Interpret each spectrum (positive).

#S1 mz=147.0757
82.0650; 1854
84.0437; 10000 [C4H6NO+]
84.0793; 691
100.0746; 1555
130.0492; 1177 [C5H8NO3+]
ID: C5H10N2O3, [M+H]+: Glutamine or an isomer (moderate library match). N=C(O)CCC(N)C(=O)O. It comes off at 13 s.

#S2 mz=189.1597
67.0541; 499 [C5H7+]
84.0806; 10000 [C5H10N+]
85.0831; 526
130.0858; 2444 [C6H12NO2+]
144.1377; 3108 [C8H18NO+]
189.1575; 1539 [precursor]
ID: Composition C9H21N2O2+; not identified further. Class: Carboxylic acids and derivatives. It comes off at 14 s.

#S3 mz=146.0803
82.0648; 10000 [C5H8N+]
83.0680; 601
84.0441; 2568 [C4H6NO+]
100.0751; 8735 [C5H10NO+]
101.0784; 509
146.0805; 1000 [precursor]
ID: Level 3: related to the [M+H]+ ion of threonine, CC(O)C(N)C(=O)O, with +C2H2 (+26.0157 Da). Ion C6H12NO3+, neutral C6H11NO3. Most simply C2H2 more (two carbons and a double bond), position undetermined. The scaffold is a hypothesis. It comes off at 17 s.

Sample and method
Source given for the study: food metagenome
Acquired on: maXis
Preparation in this study: Standard ethanol extraction; C18 reversed-phase UHPLC; Bruker maXis Impact QTOF, positive polarity LC-MS/MS.
Sample metadata: extract: ethanol; method: C18 RP-UHPLC, positive mode, maXis Impact; material: green pepper
Dataset: GFOP - Food - Plate20 fruit/veg
Repository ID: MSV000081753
